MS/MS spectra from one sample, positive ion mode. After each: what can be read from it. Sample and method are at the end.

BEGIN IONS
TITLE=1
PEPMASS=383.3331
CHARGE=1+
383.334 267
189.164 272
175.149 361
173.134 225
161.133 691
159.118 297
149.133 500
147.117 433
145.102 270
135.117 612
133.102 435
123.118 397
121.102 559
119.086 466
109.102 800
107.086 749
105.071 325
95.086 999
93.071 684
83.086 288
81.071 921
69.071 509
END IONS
24-oxocholesterol (LMST01010133), C27H44O2, [M+H-H2O]+, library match (level 2). SMILES C1C=C2CC(O)CCC2(C)C2CCC3(C)C(C(C)CCC(=O)C(C)C)CCC3C12. Eluted at 495 s.
Peak formulas, by exact mass: 69.071 C5H9+; 81.071 C6H9+; 83.086 C6H11+; 93.071 C7H9+; 95.086 C7H11+; 105.071 C8H9+; 107.086 C8H11+; 109.102 C8H13+; 119.086 C9H11+; 123.118 C9H15+; 149.133 C11H17+; 161.133 C12H17+; 173.134 C13H17+; 175.149 C13H19+; 189.164 C14H21+; 383.334 precursor

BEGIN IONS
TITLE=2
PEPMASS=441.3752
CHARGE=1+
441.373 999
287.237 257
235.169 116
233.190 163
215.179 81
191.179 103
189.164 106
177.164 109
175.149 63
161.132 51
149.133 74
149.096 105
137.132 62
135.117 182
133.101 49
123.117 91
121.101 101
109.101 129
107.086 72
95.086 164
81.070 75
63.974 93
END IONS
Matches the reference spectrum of 11-oxo-alpha-amyrin. Formula C30H48O2, ion [M+H]+, structure CC1CCC2(C)CCC3(C)C(=CC(=O)C4C5(C)CCC(O)C(C)(C)C5CCC43C)C2C1C. Eluted at 497 s.
Peak formulas, by exact mass: 81.070 C6H9+; 95.086 C7H11+; 107.086 C8H11+; 109.101 C8H13+; 123.117 C9H15+; 137.132 C10H17+; 149.096 C10H13O+; 149.133 C11H17+; 161.132 C12H17+; 175.149 C13H19+; 177.164 C13H21+; 189.164 C14H21+; 191.179 C14H23+; 215.179 C16H23+; 233.190 C16H25O+; 235.169 C15H23O2+; 287.237 C20H31O+; 441.373 precursor

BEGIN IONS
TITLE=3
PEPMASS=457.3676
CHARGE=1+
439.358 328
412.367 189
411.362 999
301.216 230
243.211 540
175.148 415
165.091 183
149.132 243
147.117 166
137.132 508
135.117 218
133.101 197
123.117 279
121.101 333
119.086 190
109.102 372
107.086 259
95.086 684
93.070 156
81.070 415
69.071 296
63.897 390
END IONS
C30H48O3, [M+H]+: Ursolic acid or an isomer (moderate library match). CC1CCC2(C(=O)O)CCC3(C)C(=CCC4C5(C)CCC(O)C(C)(C)C5CCC43C)C2C1C Could also be Oleanolic acid (CC1(C)CCC2(C(=O)O)CCC3(C)C(=CCC4C5(C)CCC(O)C(C)(C)C5CCC43C)C2C1). Eluted at 497 s.
Peak formulas, by exact mass: 69.071 C5H9+; 81.070 C6H9+; 93.070 C7H9+; 95.086 C7H11+; 107.086 C8H11+; 109.102 C8H13+; 119.086 C9H11+; 123.117 C9H15+; 137.132 C10H17+; 149.132 C11H17+; 175.148 C13H19+; 411.362 C29H47O+ (CH2O2 lost); 439.358 C30H47O2+ (H2O lost)

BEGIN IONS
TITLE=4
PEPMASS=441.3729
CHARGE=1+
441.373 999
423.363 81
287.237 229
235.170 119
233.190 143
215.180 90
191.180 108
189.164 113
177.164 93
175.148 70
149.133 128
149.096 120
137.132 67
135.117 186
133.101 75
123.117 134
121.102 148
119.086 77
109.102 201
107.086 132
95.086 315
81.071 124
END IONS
Level 2: 11-oxo-alpha-amyrin | C30H48O2 | [M+H]+ | CC1CCC2(C)CCC3(C)C(=CC(=O)C4C5(C)CCC(O)C(C)(C)C5CCC43C)C2C1C. Eluted at 500 s.
Peak formulas, by exact mass: 81.071 C6H9+; 95.086 C7H11+; 107.086 C8H11+; 109.102 C8H13+; 119.086 C9H11+; 123.117 C9H15+; 137.132 C10H17+; 149.096 C10H13O+; 149.133 C11H17+; 175.148 C13H19+; 177.164 C13H21+; 189.164 C14H21+; 191.180 C14H23+; 215.180 C16H23+; 233.190 C16H25O+; 235.170 C15H23O2+; 287.237 C20H31O+; 423.363 C30H47O+ (H2O lost); 441.373 precursor

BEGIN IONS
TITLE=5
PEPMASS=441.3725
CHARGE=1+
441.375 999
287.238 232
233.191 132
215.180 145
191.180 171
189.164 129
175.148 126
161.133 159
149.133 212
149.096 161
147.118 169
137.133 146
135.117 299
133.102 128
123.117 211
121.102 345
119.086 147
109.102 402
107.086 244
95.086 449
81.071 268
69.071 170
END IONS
[M+H]+ of C30H48O2. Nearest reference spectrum 22-Hydoxy-2-hopen-1-one, CC(C)(O)C1CCC2(C)C1CCC1(C)C2CCC2C3(C)C(=O)C=CC(C)(C)C3CCC21C; the fit is partial, so an isomer is as likely. Alternative with the same formula: 11-oxo-alpha-amyrin (CC1CCC2(C)CCC3(C)C(=CC(=O)C4C5(C)CCC(O)C(C)(C)C5CCC43C)C2C1C). Eluted at 503 s.
Peak formulas, by exact mass: 69.071 C5H9+; 81.071 C6H9+; 95.086 C7H11+; 107.086 C8H11+; 109.102 C8H13+; 119.086 C9H11+; 123.117 C9H15+; 137.133 C10H17+; 149.096 C10H13O+; 149.133 C11H17+; 161.133 C12H17+; 175.148 C13H19+; 189.164 C14H21+; 191.180 C14H23+; 215.180 C16H23+; 233.191 C16H25O+; 441.375 precursor

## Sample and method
Organism or sample type: Euphorbiaceae
Acquired on: Q-Exactive Plus
Study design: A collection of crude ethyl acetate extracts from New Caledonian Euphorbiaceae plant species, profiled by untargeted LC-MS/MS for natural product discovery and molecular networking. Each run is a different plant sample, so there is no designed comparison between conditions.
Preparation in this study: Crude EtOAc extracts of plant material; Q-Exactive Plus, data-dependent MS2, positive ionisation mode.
This injection: setting: New Caledonia; material: plant crude extract; extract: ethyl acetate; method: Q-Exactive Plus, ddMS2, positive mode
Study: New Caledonian Euphorbiaceae part1
Repository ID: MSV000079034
